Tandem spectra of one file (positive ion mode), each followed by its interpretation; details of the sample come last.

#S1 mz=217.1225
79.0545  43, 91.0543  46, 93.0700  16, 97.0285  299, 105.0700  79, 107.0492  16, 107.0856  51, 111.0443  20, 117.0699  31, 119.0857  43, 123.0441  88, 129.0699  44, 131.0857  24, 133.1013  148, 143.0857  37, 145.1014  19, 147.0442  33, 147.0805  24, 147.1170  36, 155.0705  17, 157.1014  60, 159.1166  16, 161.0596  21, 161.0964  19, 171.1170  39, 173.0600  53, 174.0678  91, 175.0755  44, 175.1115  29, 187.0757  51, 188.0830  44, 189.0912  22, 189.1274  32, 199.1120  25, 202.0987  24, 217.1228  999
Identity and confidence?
Peaks explained: 173.0600 C11H9O2+, 157.1014 C12H13+, 133.1013 C10H13+, 123.0441 C7H7O2+, 105.0700 C8H9+, 97.0285 C5H5O2+. The ion is C14H17O2+. RT 576 s.

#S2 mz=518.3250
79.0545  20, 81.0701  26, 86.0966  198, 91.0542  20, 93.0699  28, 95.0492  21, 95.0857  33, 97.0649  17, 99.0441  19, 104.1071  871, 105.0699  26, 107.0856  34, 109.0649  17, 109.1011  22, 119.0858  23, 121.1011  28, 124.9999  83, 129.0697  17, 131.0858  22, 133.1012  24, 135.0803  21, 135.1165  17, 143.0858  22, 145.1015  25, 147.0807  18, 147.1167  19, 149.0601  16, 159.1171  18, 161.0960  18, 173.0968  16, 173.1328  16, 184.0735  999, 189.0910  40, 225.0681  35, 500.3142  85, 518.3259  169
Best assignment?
Fragment formulas: 500.3142 C26H47NO6P+, 184.0735 C5H15NO4P+, 124.9999 C2H6O4P+, 104.1071 C5H14NO+, 86.0966 C5H12N+. LPC 18:3, C26H48NO7P, [M+H]+; lysophosphatidylcholine by its class-specific fragments. Double-bond position and branching are not determined. RT 579 s.

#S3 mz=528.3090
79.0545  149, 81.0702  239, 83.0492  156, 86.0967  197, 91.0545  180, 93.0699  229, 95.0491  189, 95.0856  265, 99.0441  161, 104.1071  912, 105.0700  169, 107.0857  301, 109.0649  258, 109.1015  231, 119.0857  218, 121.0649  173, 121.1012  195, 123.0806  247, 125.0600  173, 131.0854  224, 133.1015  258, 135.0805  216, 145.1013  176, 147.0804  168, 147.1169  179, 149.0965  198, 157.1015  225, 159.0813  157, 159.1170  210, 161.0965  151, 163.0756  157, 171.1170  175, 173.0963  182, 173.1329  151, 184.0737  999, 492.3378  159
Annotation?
LPC 19:5, C27H46NO7P, [M+H]+; lysophosphatidylcholine by its class-specific fragments. RT 566 s.

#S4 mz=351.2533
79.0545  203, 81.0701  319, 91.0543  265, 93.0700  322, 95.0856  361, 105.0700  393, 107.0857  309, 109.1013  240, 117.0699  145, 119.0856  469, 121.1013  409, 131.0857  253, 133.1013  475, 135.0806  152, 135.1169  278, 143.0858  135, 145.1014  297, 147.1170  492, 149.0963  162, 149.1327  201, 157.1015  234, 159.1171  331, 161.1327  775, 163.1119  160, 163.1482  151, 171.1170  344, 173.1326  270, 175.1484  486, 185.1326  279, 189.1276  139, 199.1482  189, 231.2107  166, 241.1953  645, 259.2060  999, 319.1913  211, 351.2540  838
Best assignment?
The ion is C21H35O4+. RT 582 s.

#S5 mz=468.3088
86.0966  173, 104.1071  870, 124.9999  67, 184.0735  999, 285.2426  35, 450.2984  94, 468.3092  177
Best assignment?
[M+H]+ of LPC 14:0, C22H46NO7P (rule-based lipid annotation). RT 571 s.

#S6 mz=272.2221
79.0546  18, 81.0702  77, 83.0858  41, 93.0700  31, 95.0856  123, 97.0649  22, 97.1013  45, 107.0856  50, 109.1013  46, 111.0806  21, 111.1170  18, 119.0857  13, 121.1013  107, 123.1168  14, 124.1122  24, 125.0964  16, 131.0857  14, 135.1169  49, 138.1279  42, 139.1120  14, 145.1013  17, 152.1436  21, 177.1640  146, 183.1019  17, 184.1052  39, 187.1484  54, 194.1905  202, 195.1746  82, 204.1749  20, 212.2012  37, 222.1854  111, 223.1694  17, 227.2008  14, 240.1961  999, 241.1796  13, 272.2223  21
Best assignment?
Ion C15H30NO3+, likely [M+H]+ of C15H29NO3; structure open. RT 570 s.

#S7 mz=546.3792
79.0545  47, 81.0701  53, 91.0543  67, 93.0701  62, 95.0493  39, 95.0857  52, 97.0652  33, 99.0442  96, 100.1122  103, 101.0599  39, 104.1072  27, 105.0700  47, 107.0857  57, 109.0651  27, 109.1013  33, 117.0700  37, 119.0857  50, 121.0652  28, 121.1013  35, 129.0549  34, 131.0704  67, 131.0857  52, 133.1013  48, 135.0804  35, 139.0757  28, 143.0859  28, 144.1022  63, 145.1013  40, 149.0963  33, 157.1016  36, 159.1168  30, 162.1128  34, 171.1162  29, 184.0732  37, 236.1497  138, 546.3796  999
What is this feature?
[M+H]+ of LDGTS 22:6, C32H51NO6 (rule-based lipid annotation). RT 583 s.

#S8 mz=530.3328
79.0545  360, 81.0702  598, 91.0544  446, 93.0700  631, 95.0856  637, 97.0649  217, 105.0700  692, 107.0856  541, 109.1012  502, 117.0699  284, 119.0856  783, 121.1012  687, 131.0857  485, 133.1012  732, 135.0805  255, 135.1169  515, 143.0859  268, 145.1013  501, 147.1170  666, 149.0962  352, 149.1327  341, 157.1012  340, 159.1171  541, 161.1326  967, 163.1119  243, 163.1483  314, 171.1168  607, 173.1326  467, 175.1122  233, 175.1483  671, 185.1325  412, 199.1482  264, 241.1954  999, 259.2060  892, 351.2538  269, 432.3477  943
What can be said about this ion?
Fragments: 259.2060 C18H27O+, 241.1954 C18H25+, 161.1326 C12H17+, 133.1012 C10H13+, 119.0856 C9H11+, 105.0700 C8H9+. Ion C27H48NO9+, likely [M+NH4]+ of C27H44O9; structure open. RT 579 s.

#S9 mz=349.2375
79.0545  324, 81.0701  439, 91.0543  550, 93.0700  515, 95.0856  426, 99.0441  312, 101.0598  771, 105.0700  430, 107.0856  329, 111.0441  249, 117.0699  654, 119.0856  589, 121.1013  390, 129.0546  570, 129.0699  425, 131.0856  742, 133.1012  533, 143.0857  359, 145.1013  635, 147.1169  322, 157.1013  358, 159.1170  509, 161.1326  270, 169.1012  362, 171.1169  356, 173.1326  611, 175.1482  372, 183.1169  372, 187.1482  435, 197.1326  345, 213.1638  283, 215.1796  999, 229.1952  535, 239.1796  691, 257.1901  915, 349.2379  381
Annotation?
The ion is C21H33O4+. RT 575 s.

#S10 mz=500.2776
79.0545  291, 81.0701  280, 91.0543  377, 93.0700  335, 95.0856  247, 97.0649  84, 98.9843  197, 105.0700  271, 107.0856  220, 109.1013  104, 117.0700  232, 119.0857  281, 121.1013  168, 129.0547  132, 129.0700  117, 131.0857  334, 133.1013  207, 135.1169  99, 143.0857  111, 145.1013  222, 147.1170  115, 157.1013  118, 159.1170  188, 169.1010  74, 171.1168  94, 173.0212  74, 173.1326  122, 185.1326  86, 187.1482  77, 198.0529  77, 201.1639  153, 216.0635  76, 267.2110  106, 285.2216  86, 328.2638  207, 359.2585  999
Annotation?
lysophosphatidylethanolamine; LPE 20:5; C25H42NO7P; [M+H]+. RT 574 s.

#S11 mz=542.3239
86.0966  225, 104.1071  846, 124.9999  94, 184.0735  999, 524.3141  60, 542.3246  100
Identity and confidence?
Fragments are those of a lysophosphatidylcholine. Mass fits LPC 20:5, C28H48NO7P, as [M+H]+. RT 577 s.

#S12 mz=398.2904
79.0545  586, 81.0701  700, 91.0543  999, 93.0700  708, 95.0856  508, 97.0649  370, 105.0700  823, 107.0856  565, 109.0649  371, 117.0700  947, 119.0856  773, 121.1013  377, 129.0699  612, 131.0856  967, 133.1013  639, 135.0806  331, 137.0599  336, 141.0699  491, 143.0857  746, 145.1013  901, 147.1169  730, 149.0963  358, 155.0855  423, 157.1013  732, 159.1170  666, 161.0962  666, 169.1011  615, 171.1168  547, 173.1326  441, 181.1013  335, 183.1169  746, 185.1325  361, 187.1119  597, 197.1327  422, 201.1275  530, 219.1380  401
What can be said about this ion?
The ion is C22H40NO5+. RT 579 s.

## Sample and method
Source given for the study: Ocean Environmental Samples
Instrument: Q Exactive
Method: Q Exactive
Study: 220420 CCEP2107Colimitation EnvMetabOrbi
